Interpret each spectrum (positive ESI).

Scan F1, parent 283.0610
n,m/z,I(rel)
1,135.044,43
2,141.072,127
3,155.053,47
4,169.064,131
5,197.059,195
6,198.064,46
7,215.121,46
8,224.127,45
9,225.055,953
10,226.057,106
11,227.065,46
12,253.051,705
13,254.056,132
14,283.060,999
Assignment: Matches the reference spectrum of Pseudobaptigenin. Formula C16H10O5, ion [M+H]+, structure O=c1c(-c2ccc3c(c2)OCO3)coc2cc(O)ccc12. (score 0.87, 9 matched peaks). Retention 303 s.
Peak formulas, by exact mass: 283.060 C16H11O5+ (precursor) | 253.051 C15H9O4+ (CH2O lost) | 225.055 C14H9O3+ (C2H2O2 lost) | 197.059 C13H9O2+ (C3H2O3 lost) | 169.064 C12H9O+

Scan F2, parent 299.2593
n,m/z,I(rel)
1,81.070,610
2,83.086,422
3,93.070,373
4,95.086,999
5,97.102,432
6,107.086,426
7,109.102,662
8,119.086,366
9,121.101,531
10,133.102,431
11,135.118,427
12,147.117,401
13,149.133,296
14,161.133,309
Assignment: Ion formula C18H35O3+; adduct and structure open. Retention 412 s.
Peak formulas, by exact mass: 161.133 C12H17+ | 149.133 C11H17+ | 147.117 C11H15+ | 135.118 C10H15+ | 133.102 C10H13+ | 121.101 C9H13+ | 119.086 C9H11+ | 109.102 C8H13+ | 107.086 C8H11+ | 97.102 C7H13+ | 95.086 C7H11+ | 93.070 C7H9+ | 83.086 C6H11+ | 81.070 C6H9+

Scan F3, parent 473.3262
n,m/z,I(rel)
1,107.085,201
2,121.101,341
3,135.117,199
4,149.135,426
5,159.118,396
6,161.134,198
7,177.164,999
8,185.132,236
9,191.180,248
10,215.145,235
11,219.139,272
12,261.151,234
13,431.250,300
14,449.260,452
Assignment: C29H45O5+; most likely C29H44O5 as [M+H]+. No structure assigned. Retention 367 s.
Peak formulas, by exact mass: 261.151 C16H21O3+ | 219.139 C14H19O2+ | 215.145 C15H19O+ | 191.180 C14H23+ | 177.164 C13H21+ | 161.134 C12H17+ | 159.118 C12H15+ | 135.117 C10H15+ | 121.101 C9H13+ | 107.085 C8H11+

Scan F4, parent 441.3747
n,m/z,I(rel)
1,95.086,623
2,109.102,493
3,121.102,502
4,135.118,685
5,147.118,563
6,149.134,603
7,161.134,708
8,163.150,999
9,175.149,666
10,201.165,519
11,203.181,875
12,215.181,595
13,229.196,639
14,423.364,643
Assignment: Level 2: Soyaspongenol C | C30H48O2 | [M+H]+ | CC1(C)C=CC2(C)CCC3(C)C(=CCC4C5(C)CCC(O)C(C)(CO)C5CCC43C)C2C1. Retention 440 s.
Peak formulas, by exact mass: 423.364 C30H47O+ (H2O lost) | 229.196 C17H25+ | 215.181 C16H23+ | 203.181 C15H23+ | 201.165 C15H21+ | 175.149 C13H19+ | 163.150 C12H19+ | 161.134 C12H17+ | 149.134 C11H17+ | 147.118 C11H15+ | 135.118 C10H15+ | 121.102 C9H13+ | 109.102 C8H13+ | 95.086 C7H11+

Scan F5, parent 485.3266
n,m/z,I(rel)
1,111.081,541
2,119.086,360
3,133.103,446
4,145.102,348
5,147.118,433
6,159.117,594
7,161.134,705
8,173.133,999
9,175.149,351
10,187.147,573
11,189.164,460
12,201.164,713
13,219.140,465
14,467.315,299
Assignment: C30H45O5+; most likely C30H44O5 as [M+H]+. No structure assigned. Retention 315 s.
Peak formulas, by exact mass: 467.315 C30H43O4+ (H2O lost) | 219.140 C14H19O2+ | 201.164 C15H21+ | 189.164 C14H21+ | 175.149 C13H19+ | 173.133 C13H17+ | 161.134 C12H17+ | 159.117 C12H15+ | 147.118 C11H15+ | 145.102 C11H13+ | 133.103 C10H13+ | 119.086 C9H11+ | 111.081 C7H11O+

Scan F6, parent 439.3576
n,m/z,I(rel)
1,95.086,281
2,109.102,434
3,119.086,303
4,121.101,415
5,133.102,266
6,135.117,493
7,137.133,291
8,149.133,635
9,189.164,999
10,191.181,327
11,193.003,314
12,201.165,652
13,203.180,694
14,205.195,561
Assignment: Ion formula C30H47O2+; adduct and structure open. Retention 366 s.
Peak formulas, by exact mass: 205.195 C15H25+ | 203.180 C15H23+ | 201.165 C15H21+ | 191.181 C14H23+ | 189.164 C14H21+ | 149.133 C11H17+ | 137.133 C10H17+ | 135.117 C10H15+ | 133.102 C10H13+ | 121.101 C9H13+ | 119.086 C9H11+ | 109.102 C8H13+ | 95.086 C7H11+

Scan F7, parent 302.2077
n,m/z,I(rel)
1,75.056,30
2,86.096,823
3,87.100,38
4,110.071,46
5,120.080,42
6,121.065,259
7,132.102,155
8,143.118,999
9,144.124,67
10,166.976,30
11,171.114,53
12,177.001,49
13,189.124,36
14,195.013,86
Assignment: C14H28N3O4+; most likely C14H27N3O4 as [M+H]+. No structure assigned. Retention 204 s.
Possible structures for C14H27N3O4 [M+H]+ (probability): Gly-Ile-Ile, CCC(C)C(NC(=O)C(NC(=O)CN)C(C)CC)C(=O)O 17% | Gly-Leu-Ile, CCC(C)C(NC(=O)C(CC(C)C)NC(=O)CN)C(=O)O 5% | Gly-Ile-Leu, CCC(C)C(NC(=O)CN)C(=O)NC(CC(C)C)C(=O)O 4% | something else 74%
Peak formulas, by exact mass: 171.114 C8H15N2O2+ | 143.118 C7H15N2O+ | 132.102 C6H14NO2+ | 121.065 C8H9O+ | 120.080 C8H10N+ | 110.071 C5H8N3+ | 86.096 C5H12N+

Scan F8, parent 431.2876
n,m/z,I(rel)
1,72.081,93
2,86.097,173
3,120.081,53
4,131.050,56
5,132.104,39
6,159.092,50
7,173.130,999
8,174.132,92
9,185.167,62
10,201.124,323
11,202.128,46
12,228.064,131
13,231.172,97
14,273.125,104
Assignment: C20H39N4O6+; most likely C20H38N4O6 as [M+H]+. No structure assigned. Retention 227 s.
Peak formulas, by exact mass: 231.172 C11H23N2O3+ | 201.124 C9H17N2O3+ | 185.167 C10H21N2O+ | 173.130 C8H17N2O2+ | 159.092 C10H11N2+ | 131.050 C9H7O+ | 120.081 C8H10N+ | 86.097 C5H12N+ | 72.081 C4H10N+

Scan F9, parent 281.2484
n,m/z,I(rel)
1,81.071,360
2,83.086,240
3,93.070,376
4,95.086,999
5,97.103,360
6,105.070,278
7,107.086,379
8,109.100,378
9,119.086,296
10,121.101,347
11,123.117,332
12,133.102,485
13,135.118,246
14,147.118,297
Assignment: Ion formula C18H33O2+; adduct and structure open. Likely class: Fatty Acyls. Retention 411 s.
Peak formulas, by exact mass: 147.118 C11H15+ | 135.118 C10H15+ | 133.102 C10H13+ | 123.117 C9H15+ | 121.101 C9H13+ | 119.086 C9H11+ | 107.086 C8H11+ | 105.070 C8H9+ | 97.103 C7H13+ | 95.086 C7H11+ | 93.070 C7H9+ | 83.086 C6H11+ | 81.071 C6H9+

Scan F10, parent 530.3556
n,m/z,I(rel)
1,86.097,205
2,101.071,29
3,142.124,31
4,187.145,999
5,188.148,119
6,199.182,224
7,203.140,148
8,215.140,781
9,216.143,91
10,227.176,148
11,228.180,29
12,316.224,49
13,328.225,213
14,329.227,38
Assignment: C25H48N5O7+; most likely C25H47N5O7 as [M+H]+. No structure assigned. Retention 225 s.
Peak formulas, by exact mass: 328.225 C16H30N3O4+ | 316.224 C15H30N3O4+ | 227.176 C12H23N2O2+ | 215.140 C10H19N2O3+ | 203.140 C9H19N2O3+ | 199.182 C11H23N2O+ | 187.145 C9H19N2O2+ | 86.097 C5H12N+

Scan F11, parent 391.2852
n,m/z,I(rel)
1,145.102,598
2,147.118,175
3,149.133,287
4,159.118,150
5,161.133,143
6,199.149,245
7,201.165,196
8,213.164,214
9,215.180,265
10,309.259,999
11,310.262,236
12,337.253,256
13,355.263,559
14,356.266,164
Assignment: Level 2: 12-Ketolithocholic acid | C24H38O4 | [M+H]+ | C1C(=O)C2(C)C(C(C)CCC(=O)O)CCC2C2CCC3CC(O)CCC3(C)C12. Retention 350 s.
Peak formulas, by exact mass: 355.263 C24H35O2+ (2 H2O lost) | 337.253 C24H33O+ (3 H2O lost) | 309.259 C23H33+ (CH6O4 lost) | 215.180 C16H23+ | 213.164 C16H21+ | 201.165 C15H21+ | 199.149 C15H19+ | 161.133 C12H17+ | 159.118 C12H15+ | 149.133 C11H17+ | 147.118 C11H15+ | 145.102 C11H13+

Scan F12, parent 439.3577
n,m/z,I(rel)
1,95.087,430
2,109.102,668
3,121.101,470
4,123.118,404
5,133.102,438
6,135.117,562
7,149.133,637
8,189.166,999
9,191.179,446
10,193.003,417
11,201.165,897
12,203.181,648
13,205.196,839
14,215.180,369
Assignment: Ion formula C30H47O2+; adduct and structure open. Retention 365 s.
Peak formulas, by exact mass: 215.180 C16H23+ | 205.196 C15H25+ | 203.181 C15H23+ | 201.165 C15H21+ | 191.179 C14H23+ | 189.166 C14H21+ | 149.133 C11H17+ | 135.117 C10H15+ | 133.102 C10H13+ | 123.118 C9H15+ | 121.101 C9H13+ | 109.102 C8H13+ | 95.087 C7H11+

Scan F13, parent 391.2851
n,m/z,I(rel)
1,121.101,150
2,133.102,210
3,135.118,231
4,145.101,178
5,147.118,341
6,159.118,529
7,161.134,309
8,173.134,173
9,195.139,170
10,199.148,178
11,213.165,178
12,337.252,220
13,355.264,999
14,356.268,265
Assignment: C24H39O4+; most likely C24H38O4 as [M+H]+. No structure assigned. Retention 307 s.
Possible structures (probability): CC(CCC(=O)O)C1CCC2C3CC(=O)C4CC(O)CCC4(C)C3CCC12C as [M+H]+ 16% | 3beta,7beta-Dihydroxychol-5-en-24-oic Acid, CC(CCC(=O)O)C1CCC2C3C(O)C=C4CC(O)CCC4(C)C3CCC12C as [M+H]+ 6% | Muricholic acid, CC(CCC(=O)O)C1CCC2C3C(O)C(O)C4CC(O)CCC4(C)C3CCC12C as [M+H-H2O]+ 4% | 12alpha-hydroxy-3-oxo-5beta-cholan-24-oate, CC(CCC(=O)O)C1CCC2C3CCC4CC(=O)CCC4(C)C3CC(O)C12C as [M+H]+ 4% | something else 70%
Peak formulas, by exact mass: 355.264 C24H35O2+ (2 H2O lost) | 337.252 C24H33O+ (3 H2O lost) | 213.165 C16H21+ | 199.148 C15H19+ | 195.139 C12H19O2+ | 173.134 C13H17+ | 161.134 C12H17+ | 159.118 C12H15+ | 147.118 C11H15+ | 145.101 C11H13+ | 135.118 C10H15+ | 133.102 C10H13+ | 121.101 C9H13+

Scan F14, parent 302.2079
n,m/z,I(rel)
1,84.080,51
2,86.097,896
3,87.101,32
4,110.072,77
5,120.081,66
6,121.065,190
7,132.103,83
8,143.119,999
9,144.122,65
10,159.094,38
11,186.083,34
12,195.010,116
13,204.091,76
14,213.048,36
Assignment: C14H28N3O4+; most likely C14H27N3O4 as [M+H]+. No structure assigned. Retention 205 s.
Peak formulas, by exact mass: 143.119 C7H15N2O+ | 132.103 C6H14NO2+ | 121.065 C8H9O+ | 120.081 C8H10N+ | 110.072 C5H8N3+ | 86.097 C5H12N+ | 84.080 C5H10N+

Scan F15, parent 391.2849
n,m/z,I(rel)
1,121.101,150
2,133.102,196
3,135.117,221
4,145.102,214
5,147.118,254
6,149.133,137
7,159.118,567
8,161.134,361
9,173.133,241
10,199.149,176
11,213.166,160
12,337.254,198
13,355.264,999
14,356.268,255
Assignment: [M+H-H2O]+ of C24H40O5: cholic acid, CC(CCC(=O)O)C1CCC2C3C(O)CC4CC(O)CCC4(C)C3CC(O)C12C, or an isomer much like it. Likely class: Steroids and steroid derivatives. Retention 305 s.
Possible structures (probability): 3alpha,12alpha-Dihydroxy-5beta-chol-8-en-24-oic Acid, CC(CCC(=O)O)C1CCC2C3=C(CC(O)C21C)C1(C)CCC(O)CC1CC3 as [M+H]+ 16% | cholic acid, CC(CCC(=O)O)C1CCC2C3C(O)CC4CC(O)CCC4(C)C3CC(O)C12C as [M+H-H2O]+ 10% | avicholic acid, CC(CCC(=O)O)C1C(O)CC2C3C(O)CC4CC(O)CCC4(C)C3CCC21C as [M+H-H2O]+ 3% | something else 71%
Peak formulas, by exact mass: 355.264 C24H35O2+ (2 H2O lost) | 337.254 C24H33O+ (3 H2O lost) | 213.166 C16H21+ | 199.149 C15H19+ | 173.133 C13H17+ | 161.134 C12H17+ | 159.118 C12H15+ | 149.133 C11H17+ | 147.118 C11H15+ | 145.102 C11H13+ | 135.117 C10H15+ | 133.102 C10H13+ | 121.101 C9H13+

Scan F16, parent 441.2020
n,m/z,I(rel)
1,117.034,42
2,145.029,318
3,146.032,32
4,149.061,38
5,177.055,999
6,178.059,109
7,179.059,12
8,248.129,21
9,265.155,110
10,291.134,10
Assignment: Putatively Diferuloyl putrescine (C24H28N2O6, [M+H]+): COc1cc(C=CC(=O)NCCCCNC(=O)C=Cc2ccc(O)c(OC)c2)ccc1O. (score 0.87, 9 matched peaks). Retention 259 s.
Peak formulas, by exact mass: 291.134 C15H19N2O4+ | 265.155 C14H21N2O3+ | 248.129 C14H18NO3+ | 177.055 C10H9O3+ feruloyl acylium | 149.061 C9H9O2+ | 145.029 C9H5O2+ | 117.034 C8H5O+

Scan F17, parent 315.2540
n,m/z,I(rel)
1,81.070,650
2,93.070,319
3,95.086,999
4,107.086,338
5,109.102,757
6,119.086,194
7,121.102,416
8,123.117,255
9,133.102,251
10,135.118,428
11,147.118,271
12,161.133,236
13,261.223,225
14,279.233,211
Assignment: C18H35O4+; most likely C18H34O4 as [M+H]+. No structure assigned. Retention 344 s.
Peak formulas, by exact mass: 279.233 C18H31O2+ (2 H2O lost) | 261.223 C18H29O+ (3 H2O lost) | 161.133 C12H17+ | 147.118 C11H15+ | 135.118 C10H15+ | 133.102 C10H13+ | 123.117 C9H15+ | 121.102 C9H13+ | 119.086 C9H11+ | 109.102 C8H13+ | 107.086 C8H11+ | 95.086 C7H11+ | 93.070 C7H9+ | 81.070 C6H9+

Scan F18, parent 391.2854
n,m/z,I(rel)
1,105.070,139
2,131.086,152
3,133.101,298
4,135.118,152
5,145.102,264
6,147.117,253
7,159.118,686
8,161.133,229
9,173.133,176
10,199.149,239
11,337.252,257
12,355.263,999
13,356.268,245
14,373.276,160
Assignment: C24H39O4+; most likely C24H38O4 as [M+H]+. No structure assigned. Retention 313 s.
Possible structures (probability): CC(CCC(=O)O)C1CCC2C3CC(=O)C4CC(O)CCC4(C)C3CCC12C as [M+H]+ 16% | 3beta,7beta-Dihydroxychol-5-en-24-oic Acid, CC(CCC(=O)O)C1CCC2C3C(O)C=C4CC(O)CCC4(C)C3CCC12C as [M+H]+ 6% | Muricholic acid, CC(CCC(=O)O)C1CCC2C3C(O)C(O)C4CC(O)CCC4(C)C3CCC12C as [M+H-H2O]+ 4% | 12alpha-hydroxy-3-oxo-5beta-cholan-24-oate, CC(CCC(=O)O)C1CCC2C3CCC4CC(=O)CCC4(C)C3CC(O)C12C as [M+H]+ 4% | something else 70%
Peak formulas, by exact mass: 373.276 C24H37O3+ (H2O lost) | 355.263 C24H35O2+ (2 H2O lost) | 337.252 C24H33O+ (3 H2O lost) | 199.149 C15H19+ | 173.133 C13H17+ | 161.133 C12H17+ | 159.118 C12H15+ | 147.117 C11H15+ | 145.102 C11H13+ | 135.118 C10H15+ | 133.101 C10H13+ | 131.086 C10H11+ | 105.070 C8H9+

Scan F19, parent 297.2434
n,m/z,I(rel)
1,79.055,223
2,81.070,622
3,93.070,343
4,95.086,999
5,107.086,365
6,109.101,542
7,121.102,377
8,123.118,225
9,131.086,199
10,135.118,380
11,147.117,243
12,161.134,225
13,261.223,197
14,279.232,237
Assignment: Ion formula C18H33O3+; adduct and structure open. Retention 345 s.
Peak formulas, by exact mass: 279.232 C18H31O2+ (H2O lost) | 261.223 C18H29O+ (2 H2O lost) | 161.134 C12H17+ | 147.117 C11H15+ | 135.118 C10H15+ | 131.086 C10H11+ | 123.118 C9H15+ | 121.102 C9H13+ | 109.101 C8H13+ | 107.086 C8H11+ | 95.086 C7H11+ | 93.070 C7H9+ | 81.070 C6H9+ | 79.055 C6H7+

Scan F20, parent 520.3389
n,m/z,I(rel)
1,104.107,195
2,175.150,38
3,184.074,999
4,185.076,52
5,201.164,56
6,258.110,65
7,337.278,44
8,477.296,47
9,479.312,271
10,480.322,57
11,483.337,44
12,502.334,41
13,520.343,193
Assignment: [M+H]+ of LPC 18:2, C26H50NO7P (rule-based lipid annotation). Retention 390 s.
Peak formulas, by exact mass: 520.343 C26H51NO7P+ (precursor) | 502.334 C26H49NO6P+ (H2O lost) | 479.312 C24H48O7P+ (C2H3N lost) | 258.110 C8H21NO6P+ | 201.164 C15H21+ | 184.074 C5H15NO4P+ | 104.107 C5H14NO+

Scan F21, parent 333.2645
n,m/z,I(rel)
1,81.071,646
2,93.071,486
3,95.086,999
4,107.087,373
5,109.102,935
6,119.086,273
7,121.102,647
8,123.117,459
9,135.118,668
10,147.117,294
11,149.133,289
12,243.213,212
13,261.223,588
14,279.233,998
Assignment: C18H37O5+; most likely C18H36O5 as [M+H]+. No structure assigned. Retention 295 s.
Peak formulas, by exact mass: 279.233 C18H31O2+ (3 H2O lost) | 261.223 C18H29O+ (H8O4 lost) | 243.213 C18H27+ (H10O5 lost) | 149.133 C11H17+ | 147.117 C11H15+ | 135.118 C10H15+ | 123.117 C9H15+ | 121.102 C9H13+ | 119.086 C9H11+ | 109.102 C8H13+ | 107.087 C8H11+ | 95.086 C7H11+ | 93.071 C7H9+ | 81.071 C6H9+

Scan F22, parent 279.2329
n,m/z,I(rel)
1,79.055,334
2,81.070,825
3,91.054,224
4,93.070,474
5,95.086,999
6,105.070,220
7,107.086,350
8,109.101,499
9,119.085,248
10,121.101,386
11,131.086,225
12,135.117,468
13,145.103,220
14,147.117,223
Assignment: Ion formula C18H31O2+; adduct and structure open. Retention 344 s.
Peak formulas, by exact mass: 147.117 C11H15+ | 135.117 C10H15+ | 131.086 C10H11+ | 121.101 C9H13+ | 119.085 C9H11+ | 109.101 C8H13+ | 107.086 C8H11+ | 105.070 C8H9+ | 95.086 C7H11+ | 93.070 C7H9+ | 91.054 C7H7+ | 81.070 C6H9+ | 79.055 C6H7+

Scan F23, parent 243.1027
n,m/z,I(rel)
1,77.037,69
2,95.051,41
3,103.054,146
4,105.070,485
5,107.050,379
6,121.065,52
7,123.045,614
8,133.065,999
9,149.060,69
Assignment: [M+H]+ of Equol (C15H14O3); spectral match. Oc1ccc(C2COc3cc(O)ccc3C2)cc1. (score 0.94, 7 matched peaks). Retention 283 s.
Peak formulas, by exact mass: 149.060 C9H9O2+ (C6H6O lost) | 133.065 C9H9O+ | 123.045 C7H7O2+ | 121.065 C8H9O+ | 107.050 C7H7O+ hydroxybenzyl | 105.070 C8H9+ | 103.054 C8H7+

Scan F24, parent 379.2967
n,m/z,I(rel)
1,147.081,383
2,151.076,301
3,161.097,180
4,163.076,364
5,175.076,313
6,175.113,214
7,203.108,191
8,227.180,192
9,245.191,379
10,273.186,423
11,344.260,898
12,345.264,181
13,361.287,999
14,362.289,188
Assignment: C22H39N2O3+; most likely C22H38N2O3 as [M+H]+. No structure assigned. Retention 309 s.
Peak formulas, by exact mass: 361.287 C22H37N2O2+ (H2O lost) | 344.260 C22H34NO2+ (H2O + NH3 lost) | 245.191 C17H25O+ | 203.108 C13H15O2+ | 175.113 C12H15O+ | 175.076 C11H11O2+ | 163.076 C10H11O2+ | 161.097 C11H13O+ | 151.076 C9H11O2+ | 147.081 C10H11O+

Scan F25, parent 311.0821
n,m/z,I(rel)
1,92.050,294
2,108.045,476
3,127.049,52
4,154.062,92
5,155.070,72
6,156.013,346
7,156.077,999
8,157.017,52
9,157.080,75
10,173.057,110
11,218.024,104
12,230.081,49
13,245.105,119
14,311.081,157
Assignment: Sulfadimethoxine, C12H14N4O4S, [M+H]+, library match (level 2). SMILES COc1cc(NS(=O)(=O)c2ccc(N)cc2)nc(OC)n1 The isomer Sulfadoxine (COc1ncnc(NS(=O)(=O)c2ccc(N)cc2)c1OC) fits about as well. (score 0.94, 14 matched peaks). Retention 256 s.
Peak formulas, by exact mass: 311.081 C12H15N4O4S+ (precursor) | 245.105 C12H13N4O2+ (H2O2S lost) | 218.024 C6H8N3O4S+ (C6H7N lost) | 173.057 C6H9N2O4+ | 156.077 C6H10N3O2+ | 156.013 C6H6NO2S+ | 154.062 C6H8N3O2+ | 108.045 C6H6NO+ | 92.050 C6H6N+

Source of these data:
Organism or sample type: Mus musculus
Acquired on: maXis
Preparation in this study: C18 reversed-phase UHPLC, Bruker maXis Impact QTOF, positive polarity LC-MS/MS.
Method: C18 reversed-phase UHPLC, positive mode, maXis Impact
Title: SEED - Role of type I and type II natural killer T (NKT) cells in NASH (Non-alcoholic steatohepatitis)
